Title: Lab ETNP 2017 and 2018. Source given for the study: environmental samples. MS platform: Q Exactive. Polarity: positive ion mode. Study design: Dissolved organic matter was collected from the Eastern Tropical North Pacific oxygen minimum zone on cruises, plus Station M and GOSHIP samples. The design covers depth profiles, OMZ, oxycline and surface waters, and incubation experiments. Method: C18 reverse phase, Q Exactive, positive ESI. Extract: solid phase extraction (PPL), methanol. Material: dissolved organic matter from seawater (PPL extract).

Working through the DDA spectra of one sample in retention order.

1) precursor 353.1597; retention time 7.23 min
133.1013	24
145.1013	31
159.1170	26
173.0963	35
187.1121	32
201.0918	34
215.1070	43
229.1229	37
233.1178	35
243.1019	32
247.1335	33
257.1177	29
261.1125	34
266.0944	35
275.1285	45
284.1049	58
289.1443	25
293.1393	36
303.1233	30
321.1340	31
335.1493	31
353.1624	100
No annotation.

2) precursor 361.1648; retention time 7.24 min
145.1012	13 (C11H13+)
157.1014	14 (C12H13+)
171.1171	14 (C13H15+)
183.1167	12 (C14H15+)
195.1170	12 (C15H15+)
197.1328	12 (C15H17+)
209.1325	13 (C16H17+)
213.1279	13 (C15H17O+)
223.1484	12 (C17H19+)
237.1282	12 (C17H17O+)
241.1226	17 (C16H17O2+)
255.1389	22 (C17H19O2+)
269.1543	16 (C18H21O2+ loss of C2H4O4)
283.1335	18 (C18H19O3+ loss of C2H6O3)
283.1700	14 (C19H23O2+ loss of CH2O4)
297.1494	19 (C19H21O3+ loss of CH2O2 + H2O)
301.1442	19 (C18H21O4+ loss of C2H4O2)
315.1597	22 (C19H23O4+ loss of CH2O2)
329.1458	15
343.1546	30 (C20H23O5+ loss of H2O)
343.1916	17
361.1641	100 (precursor)
Ion formula C20H25O6+; adduct and structure open.

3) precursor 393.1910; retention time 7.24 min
107.0856	32 (C8H11+)
171.1169	37 (C13H15+)
227.1078	38 (C15H15O2+)
227.1431	32 (C16H19O+)
241.1228	43 (C16H17O2+)
255.1015	33
255.1384	49 (C17H19O2+)
269.1192	38
269.1532	49 (C18H21O2+)
283.1333	33 (C18H19O3+)
287.1283	32 (C17H19O4+)
287.1642	36 (C18H23O3+)
297.1490	56 (C19H21O3+ loss of C2H8O4)
315.1235	35 (C18H19O5+ loss of C3H10O2)
315.1599	70 (C19H23O4+ loss of C2H6O3)
329.1758	39 (C20H25O4+ loss of CH2O2 + H2O)
343.1548	51 (C20H23O5+ loss of CH6O2)
357.1698	39 (C21H25O5+ loss of 2 H2O)
361.1275	35
361.1659	39 (C20H25O6+ loss of CH4O)
375.1810	68 (C21H27O6+ loss of H2O)
393.1927	100 (precursor)
Ion C21H29O7+, likely [M+H]+ of C21H28O7; structure open.

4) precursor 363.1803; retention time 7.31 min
171.1171	26 (C13H15+)
183.1169	25 (C14H15+)
197.1328	23 (C15H17+)
211.1121	23 (C15H15O+)
211.1484	22 (C16H19+)
225.1277	26 (C16H17O+)
239.1429	25 (C17H19O+)
243.1383	31 (C16H19O2+)
257.1180	25 (C16H17O3+)
257.1542	30 (C17H21O2+)
267.1384	23 (C18H19O2+ loss of C2H8O4)
271.1333	24 (C17H19O3+ loss of C3H8O3)
271.1690	22 (C18H23O2+ loss of C2H4O4)
285.1488	45 (C18H21O3+ loss of C2H6O3)
299.1647	40 (C19H23O3+ loss of CH2O2 + H2O)
303.1240	24 (C17H19O5+ loss of C3H8O)
303.1599	30 (C18H23O4+ loss of C2H4O2)
317.1754	40 (C19H25O4+ loss of CH2O2)
327.1599	28 (C20H23O4+ loss of 2 H2O)
331.1561	23
345.1702	58 (C20H25O5+ loss of H2O)
363.1810	100 (precursor)
Ion C20H27O6+, likely [M+H]+ of C20H26O6; structure open.

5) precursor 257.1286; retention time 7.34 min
119.0857	4 (C9H11+)
165.0913	4 (C10H13O2+ loss of C5H4N2)
179.1068	6 (C11H15O2+ loss of C4H2N2)
184.1122	10 (C13H14N+ loss of C2H3NO2)
197.0826	10
200.0941	13 (C12H12N2O+•)
201.1035	4 (C12H13N2O+ loss of C3H4O)
201.1395	9 (C13H17N2+ loss of C2O2)
207.1021	5
212.1074	23 (C14H14NO+ loss of CH3NO)
213.0661	8 (C12H9N2O2+ loss of C3H8)
213.1015	4
214.1073	6
227.0820	6 (C13H11N2O2+ loss of C2H6)
228.0893	41 (C13H12N2O2+•)
229.0985	38 (C13H13N2O2+ loss of C2H4)
229.1340	64 (C14H17N2O+ loss of CO)
239.1191	5 (C15H15N2O+ loss of H2O)
240.1030	7 (C15H14NO2+ loss of NH3)
241.0977	11 (C14H13N2O2+ loss of CH4)
242.1053	57 (C14H14N2O2+•)
257.1293	100 (precursor)
Ion formula C15H17N2O2+; adduct and structure open.

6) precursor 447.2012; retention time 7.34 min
81.0700	61 (C6H9+)
93.0701	57 (C7H9+)
95.0494	54 (C6H7O+)
97.0652	47 (C6H9O+)
105.0702	47 (C8H9+)
107.0854	76 (C8H11+)
119.0856	49 (C9H11+)
123.0804	56 (C8H11O+)
131.0854	47 (C10H11+)
133.1014	50 (C10H13+)
135.0804	66 (C9H11O+)
157.1019	49 (C12H13+)
161.0966	51 (C11H13O+)
171.1170	53 (C13H15+)
267.1385	45 (C18H19O2+)
309.1480	58 (C20H21O3+)
323.1648	58 (C21H23O3+)
351.1597	66 (C22H23O4+ loss of C2H8O4)
369.1709	54 (C22H25O5+ loss of C2H6O3)
383.1867	55 (C23H27O5+ loss of CH2O2 + H2O)
415.1755	55 (C23H27O7+ loss of CH4O)
429.1926	100 (C24H29O7+ loss of H2O)
Ion formula C24H31O8+; adduct and structure open.

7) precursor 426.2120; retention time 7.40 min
171.1165	26 (C13H15+)
243.1381	30 (C16H19O2+)
253.1229	32
257.1177	30
271.1332	44
285.1488	48 (C18H21O3+)
289.1445	27 (C17H21O4+)
299.1282	42 (C18H19O4+)
303.1593	28 (C18H23O4+)
313.1440	71 (C19H21O4+)
317.1380	34 (C18H21O5+)
331.1547	69 (C19H23O5+ loss of C2H9NO3)
341.1380	29 (C20H21O5+ loss of CH11NO3)
345.1703	42 (C20H25O5+ loss of CH7NO3)
349.1649	45 (C19H25O6+ loss of C2H7NO2)
359.1497	72 (C20H23O6+ loss of CH9NO2)
363.1808	40 (C20H27O6+ loss of CH5NO2)
373.1644	49 (C21H25O6+ loss of 2 H2O + NH3)
377.1611	75 (C20H25O7+ loss of CH7NO)
385.1624	27
391.1754	100 (C21H27O7+ loss of H2O + NH3)
409.1877	65 (C21H29O8+ loss of NH3)
Ion C21H32NO8+, likely [M+NH4]+ of C21H28O8; structure open.

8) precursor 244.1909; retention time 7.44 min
81.0701	9 (C6H9+)
83.0857	8 (C6H11+)
93.0700	3
95.0856	8 (C7H11+)
97.1012	5 (C7H13+)
107.0856	7 (C8H11+)
121.1012	6 (C9H13+)
163.1482	16 (C12H19+ loss of CH7NO3)
173.1326	5 (C13H17+ loss of H9NO3)
180.1748	32 (C12H22N+ loss of CH2O2 + H2O)
181.1588	6 (C12H21O+ loss of CH5NO2)
198.1853	6 (C12H24NO+ loss of CH2O2)
208.1697	6 (C13H22NO+ loss of 2 H2O)
226.1804	100 (C13H24NO2+ loss of H2O)
Ion C13H26NO3+, likely [M+H]+ of C13H25NO3; structure open.
Candidates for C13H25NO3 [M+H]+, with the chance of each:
13-amino-13-oxotridecanoic acid, NC(=O)CCCCCCCCCCCC(=O)O (in silico), p=21%
none of these, p=79%
